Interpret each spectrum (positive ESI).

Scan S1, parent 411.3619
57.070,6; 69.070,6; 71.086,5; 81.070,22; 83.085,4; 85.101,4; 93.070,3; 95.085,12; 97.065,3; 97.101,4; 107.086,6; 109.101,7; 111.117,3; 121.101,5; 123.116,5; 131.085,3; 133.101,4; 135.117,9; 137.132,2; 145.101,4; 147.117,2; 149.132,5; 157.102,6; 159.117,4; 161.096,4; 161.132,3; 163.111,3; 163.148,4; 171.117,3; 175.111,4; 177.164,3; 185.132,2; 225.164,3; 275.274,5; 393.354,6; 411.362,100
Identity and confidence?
Ion formula C29H47O+; adduct and structure open. Likely class: Steroids and steroid derivatives. It comes off at 380 s.
Fragment ions: m/z 411.362 precursor; m/z 275.274 C20H35+; m/z 225.164 C17H21+; m/z 185.132 C14H17+; m/z 177.164 C13H21+; m/z 175.111 C12H15O+; m/z 171.117 C13H15+; m/z 163.148 C12H19+; m/z 163.111 C11H15O+; m/z 161.132 C12H17+; m/z 161.096 C11H13O+; m/z 159.117 C12H15+; m/z 157.102 C12H13+; m/z 149.132 C11H17+; m/z 147.117 C11H15+; m/z 145.101 C11H13+; m/z 137.132 C10H17+; m/z 135.117 C10H15+; m/z 133.101 C10H13+; m/z 131.085 C10H11+; m/z 123.116 C9H15+; m/z 121.101 C9H13+; m/z 111.117 C8H15+; m/z 109.101 C8H13+; m/z 107.086 C8H11+; m/z 97.101 C7H13+; m/z 97.065 C6H9O+; m/z 95.085 C7H11+; m/z 93.070 C7H9+; m/z 85.101 C6H13+; m/z 83.085 C6H11+; m/z 81.070 C6H9+; m/z 71.086 C5H11+; m/z 69.070 C5H9+; m/z 57.070 C4H9+

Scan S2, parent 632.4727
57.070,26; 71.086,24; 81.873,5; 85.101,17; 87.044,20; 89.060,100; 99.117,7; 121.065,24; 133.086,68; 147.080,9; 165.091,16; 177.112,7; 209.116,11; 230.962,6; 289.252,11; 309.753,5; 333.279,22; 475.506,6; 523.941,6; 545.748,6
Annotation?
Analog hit: Nonoxynol-9 | CCCCCCCCCc1ccc(OCCOCCOCCOCCOCCOCCOCCOCCOCCO)cc1 | [M+NH4]+ | delta -1.9793 | +CH2 -O. So [M+NH4]+ of C34H62O9. The formula is firmer than the structure. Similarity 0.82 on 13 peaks. It comes off at 381 s.
Fragment ions: m/z 333.279 C22H37O2+; m/z 289.252 C20H33O+; m/z 209.116 C12H17O3+; m/z 165.091 C10H13O2+; m/z 147.080 C10H11O+; m/z 121.065 C8H9O+; m/z 87.044 C4H7O2+; m/z 85.101 C6H13+; m/z 71.086 C5H11+; m/z 57.070 C4H9+

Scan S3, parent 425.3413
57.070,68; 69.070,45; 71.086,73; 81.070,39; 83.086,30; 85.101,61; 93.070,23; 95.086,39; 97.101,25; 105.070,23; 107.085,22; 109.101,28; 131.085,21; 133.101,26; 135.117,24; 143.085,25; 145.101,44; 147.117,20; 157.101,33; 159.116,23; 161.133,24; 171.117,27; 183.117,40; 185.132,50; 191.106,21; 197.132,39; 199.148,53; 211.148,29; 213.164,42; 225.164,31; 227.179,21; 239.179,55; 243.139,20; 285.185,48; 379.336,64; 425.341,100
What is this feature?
Ion formula C29H45O2+; adduct and structure open. It comes off at 381 s.
Fragment ions: m/z 425.341 precursor; m/z 379.336 C28H43+ (loss of CH2O2); m/z 285.185 C19H25O2+; m/z 243.139 C16H19O2+; m/z 239.179 C18H23+; m/z 227.179 C17H23+; m/z 225.164 C17H21+; m/z 213.164 C16H21+; m/z 211.148 C16H19+; m/z 199.148 C15H19+; m/z 197.132 C15H17+; m/z 191.106 C12H15O2+; m/z 185.132 C14H17+; m/z 183.117 C14H15+; m/z 171.117 C13H15+; m/z 161.133 C12H17+; m/z 159.116 C12H15+; m/z 157.101 C12H13+; m/z 147.117 C11H15+; m/z 145.101 C11H13+; m/z 143.085 C11H11+; m/z 135.117 C10H15+; m/z 133.101 C10H13+; m/z 131.085 C10H11+; m/z 109.101 C8H13+; m/z 107.085 C8H11+; m/z 105.070 C8H9+; m/z 97.101 C7H13+; m/z 95.086 C7H11+; m/z 93.070 C7H9+; m/z 85.101 C6H13+; m/z 83.086 C6H11+; m/z 81.070 C6H9+; m/z 71.086 C5H11+; m/z 69.070 C5H9+; m/z 57.070 C4H9+

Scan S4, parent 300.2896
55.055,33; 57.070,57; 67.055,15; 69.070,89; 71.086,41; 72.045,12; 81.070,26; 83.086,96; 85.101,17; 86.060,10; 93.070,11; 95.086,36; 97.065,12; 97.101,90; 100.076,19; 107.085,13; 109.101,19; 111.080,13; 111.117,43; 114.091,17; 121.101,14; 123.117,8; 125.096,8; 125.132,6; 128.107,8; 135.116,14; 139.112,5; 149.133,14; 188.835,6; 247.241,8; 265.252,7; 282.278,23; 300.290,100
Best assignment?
Ion formula C18H38NO2+; adduct and structure open. Likely class: Fatty Acyls. It comes off at 385 s.
Fragment ions: m/z 300.290 precursor; m/z 282.278 C18H36NO+ (loss of H2O); m/z 265.252 C18H33O+ (loss of H2O + NH3); m/z 247.241 C18H31+ (loss of 2 H2O + NH3); m/z 149.133 C11H17+; m/z 139.112 C9H15O+; m/z 135.116 C10H15+; m/z 128.107 C7H14NO+; m/z 125.132 C9H17+; m/z 125.096 C8H13O+; m/z 123.117 C9H15+; m/z 121.101 C9H13+; m/z 114.091 C6H12NO+; m/z 111.117 C8H15+; m/z 111.080 C7H11O+; m/z 109.101 C8H13+; m/z 107.085 C8H11+; m/z 100.076 C5H10NO+; m/z 97.101 C7H13+; m/z 97.065 C6H9O+; m/z 95.086 C7H11+; m/z 93.070 C7H9+; m/z 86.060 C4H8NO+; m/z 85.101 C6H13+; m/z 83.086 C6H11+; m/z 81.070 C6H9+; m/z 72.045 C3H6NO+; m/z 71.086 C5H11+; m/z 69.070 C5H9+; m/z 67.055 C5H7+; m/z 57.070 C4H9+; m/z 55.055 C4H7+

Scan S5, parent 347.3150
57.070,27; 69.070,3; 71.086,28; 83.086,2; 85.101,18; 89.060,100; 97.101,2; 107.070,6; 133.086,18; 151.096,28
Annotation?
Ion formula C20H43O4+; adduct and structure open. Likely class: Organooxygen compounds. It comes off at 390 s.
Fragment ions: m/z 151.096 C6H15O4+; m/z 107.070 C4H11O3+; m/z 85.101 C6H13+; m/z 71.086 C5H11+; m/z 57.070 C4H9+

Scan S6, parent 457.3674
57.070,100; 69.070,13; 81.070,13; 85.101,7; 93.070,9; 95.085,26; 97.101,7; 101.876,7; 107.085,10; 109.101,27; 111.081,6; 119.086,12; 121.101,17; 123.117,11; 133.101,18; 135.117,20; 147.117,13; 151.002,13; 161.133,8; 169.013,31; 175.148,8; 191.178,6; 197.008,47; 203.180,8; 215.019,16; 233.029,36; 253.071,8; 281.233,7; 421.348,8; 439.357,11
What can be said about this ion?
Ion C30H49O3+, likely [M+H]+ of C30H48O3; structure open. It comes off at 391 s.
Fragment ions: m/z 439.357 C30H47O2+ (loss of H2O); m/z 203.180 C15H23+; m/z 175.148 C13H19+; m/z 161.133 C12H17+; m/z 147.117 C11H15+; m/z 135.117 C10H15+; m/z 133.101 C10H13+; m/z 123.117 C9H15+; m/z 121.101 C9H13+; m/z 119.086 C9H11+; m/z 111.081 C7H11O+; m/z 109.101 C8H13+; m/z 107.085 C8H11+; m/z 97.101 C7H13+; m/z 95.085 C7H11+; m/z 93.070 C7H9+; m/z 85.101 C6H13+; m/z 81.070 C6H9+; m/z 69.070 C5H9+; m/z 57.070 C4H9+

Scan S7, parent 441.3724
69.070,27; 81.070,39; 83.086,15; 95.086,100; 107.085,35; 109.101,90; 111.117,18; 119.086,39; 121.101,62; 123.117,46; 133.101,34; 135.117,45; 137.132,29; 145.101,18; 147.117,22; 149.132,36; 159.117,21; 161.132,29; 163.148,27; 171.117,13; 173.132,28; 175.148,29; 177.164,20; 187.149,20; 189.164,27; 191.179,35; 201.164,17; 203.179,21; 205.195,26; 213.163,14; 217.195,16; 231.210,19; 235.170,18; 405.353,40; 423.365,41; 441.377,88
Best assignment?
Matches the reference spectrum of 22-Hydoxy-2-hopen-1-one. Formula C30H48O2, ion [M+H]+, structure CC(C)(O)C1CCC2(C)C1CCC1(C)C2CCC2C3(C)C(=O)C=CC(C)(C)C3CCC21C. It comes off at 399 s.
Fragment ions: m/z 441.377 precursor; m/z 231.210 C17H27+; m/z 217.195 C16H25+; m/z 213.163 C16H21+; m/z 203.179 C15H23+; m/z 201.164 C15H21+; m/z 191.179 C14H23+; m/z 189.164 C14H21+; m/z 187.149 C14H19+; m/z 177.164 C13H21+; m/z 175.148 C13H19+; m/z 173.132 C13H17+; m/z 171.117 C13H15+; m/z 163.148 C12H19+; m/z 161.132 C12H17+; m/z 159.117 C12H15+; m/z 149.132 C11H17+; m/z 147.117 C11H15+; m/z 145.101 C11H13+; m/z 137.132 C10H17+; m/z 135.117 C10H15+; m/z 133.101 C10H13+; m/z 123.117 C9H15+; m/z 121.101 C9H13+; m/z 119.086 C9H11+; m/z 109.101 C8H13+; m/z 107.085 C8H11+; m/z 95.086 C7H11+; m/z 83.086 C6H11+; m/z 81.070 C6H9+; m/z 69.070 C5H9+

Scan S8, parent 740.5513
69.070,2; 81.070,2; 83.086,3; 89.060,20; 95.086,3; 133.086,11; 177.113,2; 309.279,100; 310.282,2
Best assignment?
Ion C38H78NO12+, likely [M+NH4]+ of C38H74O12; structure open. Likely class: Fatty Acyls. It comes off at 401 s.
Candidates for C38H74O12 [M+NH4]+, with the chance of each: CCCCCCCCC=CCCCCCCCC(=O)OCCOCCOCCOCCOCCOCCOCCOCCOCCOCCO (in silico), p=0.22; something else, p=0.78
Fragment ions: m/z 309.279 C20H37O2+; m/z 133.086 C6H13O3+; m/z 89.060 C4H9O2+

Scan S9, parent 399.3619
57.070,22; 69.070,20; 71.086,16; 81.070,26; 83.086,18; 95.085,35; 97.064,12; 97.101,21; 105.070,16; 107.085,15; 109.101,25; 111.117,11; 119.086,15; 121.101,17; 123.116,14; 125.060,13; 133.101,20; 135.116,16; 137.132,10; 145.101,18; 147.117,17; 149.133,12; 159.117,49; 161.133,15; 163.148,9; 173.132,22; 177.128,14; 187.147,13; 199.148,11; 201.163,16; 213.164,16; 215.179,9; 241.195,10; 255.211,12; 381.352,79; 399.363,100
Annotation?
Level 3: related to the [M+H-H2O]+ ion of 7alpha-Hydroxycholesterol, CC(C)CCCC(C)C1CCC2C3C(O)C=C4CC(O)CCC4(C)C3CCC12C, with +CH2 (+14.0157 Da). Ion formula C28H47O+. Probably one more CH2 (methylated form or homolog); the site is not known. It comes off at 406 s.
Fragment ions: m/z 399.363 precursor; m/z 381.352 C28H45+ (loss of H2O); m/z 255.211 C19H27+; m/z 241.195 C18H25+; m/z 215.179 C16H23+; m/z 213.164 C16H21+; m/z 201.163 C15H21+; m/z 199.148 C15H19+; m/z 187.147 C14H19+; m/z 177.128 C12H17O+; m/z 173.132 C13H17+; m/z 163.148 C12H19+; m/z 161.133 C12H17+; m/z 159.117 C12H15+; m/z 149.133 C11H17+; m/z 147.117 C11H15+; m/z 145.101 C11H13+; m/z 137.132 C10H17+; m/z 135.116 C10H15+; m/z 133.101 C10H13+; m/z 123.116 C9H15+; m/z 121.101 C9H13+; m/z 119.086 C9H11+; m/z 111.117 C8H15+; m/z 109.101 C8H13+; m/z 107.085 C8H11+; m/z 105.070 C8H9+; m/z 97.101 C7H13+; m/z 95.085 C7H11+; m/z 83.086 C6H11+; m/z 81.070 C6H9+; m/z 71.086 C5H11+; m/z 69.070 C5H9+; m/z 57.070 C4H9+

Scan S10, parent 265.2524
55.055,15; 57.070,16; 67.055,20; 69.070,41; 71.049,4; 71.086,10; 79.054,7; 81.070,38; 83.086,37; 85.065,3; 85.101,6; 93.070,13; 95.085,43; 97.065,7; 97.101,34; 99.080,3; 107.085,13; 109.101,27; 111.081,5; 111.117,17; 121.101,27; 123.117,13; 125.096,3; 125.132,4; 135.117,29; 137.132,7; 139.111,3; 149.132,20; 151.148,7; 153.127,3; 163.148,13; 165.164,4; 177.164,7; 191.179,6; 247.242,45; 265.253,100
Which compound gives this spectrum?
Ion formula C18H33O+; adduct and structure open. Likely class: Fatty Acyls. It comes off at 407 s.
Fragment ions: m/z 265.253 precursor; m/z 247.242 C18H31+ (loss of H2O); m/z 191.179 C14H23+ (loss of C4H10O); m/z 177.164 C13H21+ (loss of C5H12O); m/z 165.164 C12H21+; m/z 163.148 C12H19+; m/z 153.127 C10H17O+; m/z 151.148 C11H19+; m/z 149.132 C11H17+; m/z 139.111 C9H15O+; m/z 137.132 C10H17+; m/z 135.117 C10H15+; m/z 125.132 C9H17+; m/z 125.096 C8H13O+; m/z 123.117 C9H15+; m/z 121.101 C9H13+; m/z 111.117 C8H15+; m/z 111.081 C7H11O+; m/z 109.101 C8H13+; m/z 107.085 C8H11+; m/z 99.080 C6H11O+; m/z 97.101 C7H13+; m/z 97.065 C6H9O+; m/z 95.085 C7H11+; m/z 93.070 C7H9+; m/z 85.101 C6H13+; m/z 85.065 C5H9O+; m/z 83.086 C6H11+; m/z 81.070 C6H9+; m/z 79.054 C6H7+; m/z 71.086 C5H11+; m/z 71.049 C4H7O+; m/z 69.070 C5H9+; m/z 67.055 C5H7+; m/z 57.070 C4H9+; m/z 55.055 C4H7+

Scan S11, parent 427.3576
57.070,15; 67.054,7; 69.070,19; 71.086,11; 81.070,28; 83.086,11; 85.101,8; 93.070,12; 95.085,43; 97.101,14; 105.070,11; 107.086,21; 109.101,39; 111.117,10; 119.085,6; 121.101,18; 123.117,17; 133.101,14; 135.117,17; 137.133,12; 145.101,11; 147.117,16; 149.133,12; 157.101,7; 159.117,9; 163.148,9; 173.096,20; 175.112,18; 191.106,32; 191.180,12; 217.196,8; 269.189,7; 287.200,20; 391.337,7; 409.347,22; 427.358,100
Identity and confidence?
Ion formula C29H47O2+; adduct and structure open. Likely class: Steroids and steroid derivatives. It comes off at 408 s.
Fragment ions: m/z 427.358 precursor; m/z 409.347 C29H45O+ (loss of H2O); m/z 287.200 C19H27O2+; m/z 269.189 C19H25O+; m/z 191.180 C14H23+; m/z 191.106 C12H15O2+; m/z 175.112 C12H15O+; m/z 173.096 C12H13O+; m/z 163.148 C12H19+; m/z 159.117 C12H15+; m/z 157.101 C12H13+; m/z 149.133 C11H17+; m/z 147.117 C11H15+; m/z 145.101 C11H13+; m/z 137.133 C10H17+; m/z 135.117 C10H15+; m/z 133.101 C10H13+; m/z 123.117 C9H15+; m/z 121.101 C9H13+; m/z 119.085 C9H11+; m/z 111.117 C8H15+; m/z 109.101 C8H13+; m/z 107.086 C8H11+; m/z 105.070 C8H9+; m/z 97.101 C7H13+; m/z 95.085 C7H11+; m/z 93.070 C7H9+; m/z 85.101 C6H13+; m/z 83.086 C6H11+; m/z 81.070 C6H9+; m/z 71.086 C5H11+; m/z 69.070 C5H9+; m/z 67.054 C5H7+; m/z 57.070 C4H9+

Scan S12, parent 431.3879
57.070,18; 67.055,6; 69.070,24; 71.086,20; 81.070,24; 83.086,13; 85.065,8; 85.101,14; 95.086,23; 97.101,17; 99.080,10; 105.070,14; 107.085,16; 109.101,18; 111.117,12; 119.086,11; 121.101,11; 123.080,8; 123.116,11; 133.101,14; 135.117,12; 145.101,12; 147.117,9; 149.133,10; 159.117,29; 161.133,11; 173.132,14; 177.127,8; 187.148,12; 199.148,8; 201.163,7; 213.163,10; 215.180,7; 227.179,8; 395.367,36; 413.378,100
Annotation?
Ion C29H51O2+, likely [M+H]+ of C29H50O2; structure open. Likely class: Steroids and steroid derivatives. It comes off at 419 s.
Candidates for C29H50O2 [M+H]+, with the chance of each: Stigmast-4-ene-3,6-diol, CCC(CCC(C)C1CCC2C3CC(O)C4=CC(O)CCC4(C)C3CCC12C)C(C)C, p=0.19; CCC(CCC(C)C1CCC2C3CC4OC45CC(O)CCC5(C)C3CCC12C)C(C)C, p=0.04; 24-Ethylcholest-14-ene-3,16-diol, CCC(CCC(C)C1C(O)C=C2C3CCC4CC(O)CCC4(C)C3CCC21C)C(C)C, p=0.04; something else, p=0.73
Fragment ions: m/z 413.378 C29H49O+ (loss of H2O); m/z 395.367 C29H47+ (loss of 2 H2O); m/z 227.179 C17H23+; m/z 215.180 C16H23+; m/z 213.163 C16H21+; m/z 201.163 C15H21+; m/z 199.148 C15H19+; m/z 187.148 C14H19+; m/z 177.127 C12H17O+; m/z 173.132 C13H17+; m/z 161.133 C12H17+; m/z 159.117 C12H15+; m/z 149.133 C11H17+; m/z 147.117 C11H15+; m/z 145.101 C11H13+; m/z 135.117 C10H15+; m/z 133.101 C10H13+; m/z 123.116 C9H15+; m/z 123.080 C8H11O+; m/z 121.101 C9H13+; m/z 119.086 C9H11+; m/z 111.117 C8H15+; m/z 109.101 C8H13+; m/z 107.085 C8H11+; m/z 105.070 C8H9+; m/z 99.080 C6H11O+; m/z 97.101 C7H13+; m/z 95.086 C7H11+; m/z 85.101 C6H13+; m/z 85.065 C5H9O+; m/z 83.086 C6H11+; m/z 81.070 C6H9+; m/z 71.086 C5H11+; m/z 69.070 C5H9+; m/z 67.055 C5H7+; m/z 57.070 C4H9+

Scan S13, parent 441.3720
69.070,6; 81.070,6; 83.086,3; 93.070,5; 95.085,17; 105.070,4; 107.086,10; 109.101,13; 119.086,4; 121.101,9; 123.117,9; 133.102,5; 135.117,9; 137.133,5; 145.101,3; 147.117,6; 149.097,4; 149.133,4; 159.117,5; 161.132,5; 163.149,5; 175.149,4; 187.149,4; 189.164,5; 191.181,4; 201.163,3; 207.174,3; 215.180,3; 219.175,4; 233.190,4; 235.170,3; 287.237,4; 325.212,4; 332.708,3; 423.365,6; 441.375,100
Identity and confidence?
Ion C30H49O2+, likely [M+H]+ of C30H48O2; structure open. Likely class: Prenol lipids. It comes off at 422 s.
Candidates, with the chance of each: Soyaspongenol C, CC1(C)C=CC2(C)CCC3(C)C(=CCC4C5(C)CCC(O)C(C)(CO)C5CCC43C)C2C1 as [M+H]+, p=0.28; soyasapogenol B, CC1(C)CC(O)C2(C)CCC3(C)C(=CCC4C5(C)CCC(O)C(C)(CO)C5CCC43C)C2C1 as [M+H-H2O]+, p=0.08; CC1C(=O)CCC2C1(C)CCC1C2(C)CCC2(C)C3CC(C)(CO)CCC3(CO)CCC12C as [M+H-H2O]+, p=0.03; something else, p=0.61
Fragment ions: m/z 441.375 precursor; m/z 287.237 C20H31O+; m/z 233.190 C16H25O+; m/z 219.175 C15H23O+; m/z 215.180 C16H23+; m/z 207.174 C14H23O+; m/z 201.163 C15H21+; m/z 189.164 C14H21+; m/z 187.149 C14H19+; m/z 175.149 C13H19+; m/z 163.149 C12H19+; m/z 161.132 C12H17+; m/z 159.117 C12H15+; m/z 149.133 C11H17+; m/z 149.097 C10H13O+; m/z 147.117 C11H15+; m/z 145.101 C11H13+; m/z 137.133 C10H17+; m/z 135.117 C10H15+; m/z 133.102 C10H13+; m/z 123.117 C9H15+; m/z 121.101 C9H13+; m/z 119.086 C9H11+; m/z 109.101 C8H13+; m/z 107.086 C8H11+; m/z 105.070 C8H9+; m/z 95.085 C7H11+; m/z 93.070 C7H9+; m/z 83.086 C6H11+; m/z 81.070 C6H9+; m/z 69.070 C5H9+

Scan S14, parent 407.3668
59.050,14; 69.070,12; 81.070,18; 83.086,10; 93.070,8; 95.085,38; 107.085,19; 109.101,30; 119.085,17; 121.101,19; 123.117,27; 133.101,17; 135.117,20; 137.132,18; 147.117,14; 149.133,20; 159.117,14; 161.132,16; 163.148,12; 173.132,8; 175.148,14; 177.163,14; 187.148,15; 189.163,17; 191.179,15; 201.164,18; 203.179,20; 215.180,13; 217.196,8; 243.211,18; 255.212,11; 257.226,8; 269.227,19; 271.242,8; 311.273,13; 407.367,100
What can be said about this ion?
Ion formula C30H47+; adduct and structure open. It comes off at 433 s.
Fragment ions: m/z 407.367 precursor; m/z 311.273 C23H35+ (loss of C7H12); m/z 271.242 C20H31+; m/z 269.227 C20H29+; m/z 257.226 C19H29+; m/z 243.211 C18H27+; m/z 217.196 C16H25+; m/z 215.180 C16H23+; m/z 203.179 C15H23+; m/z 201.164 C15H21+; m/z 191.179 C14H23+; m/z 189.163 C14H21+; m/z 187.148 C14H19+; m/z 177.163 C13H21+; m/z 175.148 C13H19+; m/z 173.132 C13H17+; m/z 163.148 C12H19+; m/z 161.132 C12H17+; m/z 159.117 C12H15+; m/z 149.133 C11H17+; m/z 147.117 C11H15+; m/z 137.132 C10H17+; m/z 135.117 C10H15+; m/z 133.101 C10H13+; m/z 123.117 C9H15+; m/z 121.101 C9H13+; m/z 119.085 C9H11+; m/z 109.101 C8H13+; m/z 107.085 C8H11+; m/z 95.085 C7H11+; m/z 93.070 C7H9+; m/z 83.086 C6H11+; m/z 81.070 C6H9+; m/z 69.070 C5H9+

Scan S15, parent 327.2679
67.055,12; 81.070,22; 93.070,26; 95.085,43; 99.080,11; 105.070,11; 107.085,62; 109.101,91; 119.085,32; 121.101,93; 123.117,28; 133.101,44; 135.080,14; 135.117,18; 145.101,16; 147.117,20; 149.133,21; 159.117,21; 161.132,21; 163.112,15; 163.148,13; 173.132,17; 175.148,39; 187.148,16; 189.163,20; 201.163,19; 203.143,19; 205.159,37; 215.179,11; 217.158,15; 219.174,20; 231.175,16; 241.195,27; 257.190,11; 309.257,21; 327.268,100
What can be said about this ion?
Ion formula C23H35O+; adduct and structure open. It comes off at 437 s.
Fragment ions: m/z 327.268 precursor; m/z 309.257 C23H33+ (loss of H2O); m/z 257.190 C18H25O+ (loss of C5H10); m/z 241.195 C18H25+ (loss of C5H10O); m/z 231.175 C16H23O+ (loss of C7H12); m/z 219.174 C15H23O+; m/z 217.158 C15H21O+; m/z 215.179 C16H23+; m/z 205.159 C14H21O+; m/z 203.143 C14H19O+; m/z 201.163 C15H21+; m/z 189.163 C14H21+; m/z 187.148 C14H19+; m/z 175.148 C13H19+; m/z 173.132 C13H17+; m/z 163.148 C12H19+; m/z 163.112 C11H15O+; m/z 161.132 C12H17+; m/z 159.117 C12H15+; m/z 149.133 C11H17+; m/z 147.117 C11H15+; m/z 145.101 C11H13+; m/z 135.117 C10H15+; m/z 135.080 C9H11O+; m/z 133.101 C10H13+; m/z 123.117 C9H15+; m/z 121.101 C9H13+; m/z 119.085 C9H11+; m/z 109.101 C8H13+; m/z 107.085 C8H11+; m/z 105.070 C8H9+; m/z 99.080 C6H11O+; m/z 95.085 C7H11+; m/z 93.070 C7H9+; m/z 81.070 C6H9+; m/z 67.055 C5H7+

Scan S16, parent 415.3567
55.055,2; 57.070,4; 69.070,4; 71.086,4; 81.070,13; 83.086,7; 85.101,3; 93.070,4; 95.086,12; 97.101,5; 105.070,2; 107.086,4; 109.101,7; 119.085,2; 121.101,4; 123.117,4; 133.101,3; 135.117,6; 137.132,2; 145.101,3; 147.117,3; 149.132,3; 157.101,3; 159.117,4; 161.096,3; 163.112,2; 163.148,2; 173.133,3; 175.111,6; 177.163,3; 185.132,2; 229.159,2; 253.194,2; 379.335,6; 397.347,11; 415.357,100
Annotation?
Ion C28H47O2+, likely [M+H]+ of C28H46O2; structure open. Likely class: Steroids and steroid derivatives. It comes off at 438 s.
Candidates for C28H46O2 [M+H]+, with the chance of each: 7-Ketocampesterol, CC(C)C(C)CCC(C)C1CCC2C3C(=O)C=C4CC(O)CCC4(C)C3CCC12C, p=0.21; CCC(CCCC1CCC2C3C(=O)C=C4CC(O)CCC4(C)C3CCC12C)C(C)C, p=0.12; CC(C)C(C)CCC(C)C1CCC2C3C(C=O)=C4CC(O)CCC4(C)C3CCC12C, p=0.11; 5a-Campestan-3,6-dion, CC(C)C(C)CCC(C)C1CCC2C3CC(=O)C4CC(=O)CCC4(C)C3CCC12C, p=0.04; CC(C)C(C)CCC(C)C1CCC2C3C(=O)C(=O)C4CCCCC4(C)C3CCC12C, p=0.04; something else, p=0.48
Fragment ions: m/z 415.357 precursor; m/z 397.347 C28H45O+ (loss of H2O); m/z 379.335 C28H43+ (loss of 2 H2O); m/z 229.159 C16H21O+; m/z 185.132 C14H17+; m/z 177.163 C13H21+; m/z 175.111 C12H15O+; m/z 173.133 C13H17+; m/z 163.148 C12H19+; m/z 163.112 C11H15O+; m/z 161.096 C11H13O+; m/z 159.117 C12H15+; m/z 157.101 C12H13+; m/z 149.132 C11H17+; m/z 147.117 C11H15+; m/z 145.101 C11H13+; m/z 137.132 C10H17+; m/z 135.117 C10H15+; m/z 133.101 C10H13+; m/z 123.117 C9H15+; m/z 121.101 C9H13+; m/z 119.085 C9H11+; m/z 109.101 C8H13+; m/z 107.086 C8H11+; m/z 105.070 C8H9+; m/z 97.101 C7H13+; m/z 95.086 C7H11+; m/z 93.070 C7H9+; m/z 85.101 C6H13+; m/z 83.086 C6H11+; m/z 81.070 C6H9+; m/z 71.086 C5H11+; m/z 69.070 C5H9+; m/z 57.070 C4H9+; m/z 55.055 C4H7+

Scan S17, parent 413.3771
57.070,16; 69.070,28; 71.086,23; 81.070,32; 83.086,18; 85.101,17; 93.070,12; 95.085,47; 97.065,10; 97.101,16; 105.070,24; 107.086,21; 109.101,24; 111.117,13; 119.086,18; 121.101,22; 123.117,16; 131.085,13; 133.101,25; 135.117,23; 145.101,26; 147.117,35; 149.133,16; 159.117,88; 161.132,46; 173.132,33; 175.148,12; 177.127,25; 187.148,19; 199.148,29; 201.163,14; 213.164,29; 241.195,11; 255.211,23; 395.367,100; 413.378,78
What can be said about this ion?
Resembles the [M+H-H2O]+ spectrum of 7alpha-Hydroxycholesterol (CC(C)CCCC(C)C1CCC2C3C(O)C=C4CC(O)CCC4(C)C3CCC12C, m/z 385.3465); the precursor differs by +C2H4. That gives C29H49O+. It comes off at 440 s.
Fragment ions: m/z 413.378 precursor; m/z 395.367 C29H47+ (loss of H2O); m/z 255.211 C19H27+; m/z 241.195 C18H25+; m/z 213.164 C16H21+; m/z 201.163 C15H21+; m/z 199.148 C15H19+; m/z 187.148 C14H19+; m/z 177.127 C12H17O+; m/z 175.148 C13H19+; m/z 173.132 C13H17+; m/z 161.132 C12H17+; m/z 159.117 C12H15+; m/z 149.133 C11H17+; m/z 147.117 C11H15+; m/z 145.101 C11H13+; m/z 135.117 C10H15+; m/z 133.101 C10H13+; m/z 131.085 C10H11+; m/z 123.117 C9H15+; m/z 121.101 C9H13+; m/z 119.086 C9H11+; m/z 111.117 C8H15+; m/z 109.101 C8H13+; m/z 107.086 C8H11+; m/z 105.070 C8H9+; m/z 97.101 C7H13+; m/z 95.085 C7H11+; m/z 93.070 C7H9+; m/z 85.101 C6H13+; m/z 83.086 C6H11+; m/z 81.070 C6H9+; m/z 71.086 C5H11+; m/z 69.070 C5H9+; m/z 57.070 C4H9+

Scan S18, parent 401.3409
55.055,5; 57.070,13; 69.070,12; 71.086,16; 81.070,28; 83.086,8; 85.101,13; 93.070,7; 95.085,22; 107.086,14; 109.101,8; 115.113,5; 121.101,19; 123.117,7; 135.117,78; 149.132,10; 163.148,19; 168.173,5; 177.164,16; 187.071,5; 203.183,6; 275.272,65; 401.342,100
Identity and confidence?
Ion formula C27H45O2+; adduct and structure open. It comes off at 445 s.
Fragment ions: m/z 401.342 precursor; m/z 275.272 C20H35+; m/z 177.164 C13H21+; m/z 163.148 C12H19+; m/z 149.132 C11H17+; m/z 135.117 C10H15+; m/z 123.117 C9H15+; m/z 121.101 C9H13+; m/z 109.101 C8H13+; m/z 107.086 C8H11+; m/z 95.085 C7H11+; m/z 93.070 C7H9+; m/z 85.101 C6H13+; m/z 83.086 C6H11+; m/z 81.070 C6H9+; m/z 71.086 C5H11+; m/z 69.070 C5H9+; m/z 57.070 C4H9+; m/z 55.055 C4H7+

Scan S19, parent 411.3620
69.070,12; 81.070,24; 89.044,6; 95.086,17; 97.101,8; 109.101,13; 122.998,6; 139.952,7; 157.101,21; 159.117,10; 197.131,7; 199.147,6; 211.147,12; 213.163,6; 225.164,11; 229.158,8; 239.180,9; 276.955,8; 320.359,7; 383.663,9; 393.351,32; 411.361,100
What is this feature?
Ion formula C29H47O+; adduct and structure open. Likely class: Steroids and steroid derivatives. It comes off at 445 s.
Candidates, with the chance of each: CCC(CCC(C)C1CCC2C3=CC=C4CC(O)CCC4(C)C3=CCC21C)C(C)C as [M+H]+, p=0.10; CCC(CCC(C)C1CCC2C3C(O)C=C4CC(O)CCC4(C)C3CC(O)C12C)C(C)C as [M+H-2H2O]+ (in silico), p=0.05; something else, p=0.85
Fragment ions: m/z 411.361 precursor; m/z 393.351 C29H45+ (loss of H2O); m/z 239.180 C18H23+; m/z 229.158 C16H21O+; m/z 225.164 C17H21+; m/z 213.163 C16H21+; m/z 159.117 C12H15+; m/z 157.101 C12H13+; m/z 109.101 C8H13+; m/z 97.101 C7H13+; m/z 95.086 C7H11+; m/z 81.070 C6H9+; m/z 69.070 C5H9+

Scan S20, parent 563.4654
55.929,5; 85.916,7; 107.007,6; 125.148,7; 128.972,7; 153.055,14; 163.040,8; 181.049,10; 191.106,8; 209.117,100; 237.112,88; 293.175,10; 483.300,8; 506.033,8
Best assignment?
Ion C35H63O5+, likely [M+H]+ of C35H62O5; structure open. It comes off at 491 s.
Fragment ions: m/z 293.175 C17H25O4+; m/z 237.112 C13H17O4+; m/z 209.117 C12H17O3+; m/z 191.106 C12H15O2+; m/z 181.049 C9H9O4+; m/z 163.040 C9H7O3+; m/z 153.055 C8H9O3+

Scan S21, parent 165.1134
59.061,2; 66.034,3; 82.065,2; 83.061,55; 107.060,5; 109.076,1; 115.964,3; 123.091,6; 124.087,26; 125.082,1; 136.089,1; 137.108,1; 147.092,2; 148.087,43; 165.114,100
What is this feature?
Ion formula C8H13N4+; adduct and structure open. It comes off at 612 s.
Fragment ions: m/z 165.114 precursor; m/z 148.087 C8H10N3+ (loss of NH3); m/z 124.087 C6H10N3+ (loss of C2H3N); m/z 123.091 C7H11N2+ (loss of CH2N2); m/z 107.060 C6H7N2+ (loss of C2H6N2); m/z 83.061 C4H7N2+ (loss of C4H6N2); m/z 66.034 C4H4N+ (loss of C4H9N3)

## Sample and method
Source: Homo sapiens
Acquired on: Q Exactive
Study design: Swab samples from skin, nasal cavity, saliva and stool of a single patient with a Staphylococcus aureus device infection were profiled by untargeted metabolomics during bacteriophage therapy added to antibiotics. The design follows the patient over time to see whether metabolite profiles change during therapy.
Clinical group: Staphylococcus aureus device infection
Extract: ethanol-water (1:1)
Material: nasal cavity swab
Method: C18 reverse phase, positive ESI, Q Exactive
Treatment: bacteriophage therapy with antibiotics
Time: day 14
Dataset: Bacteriophage
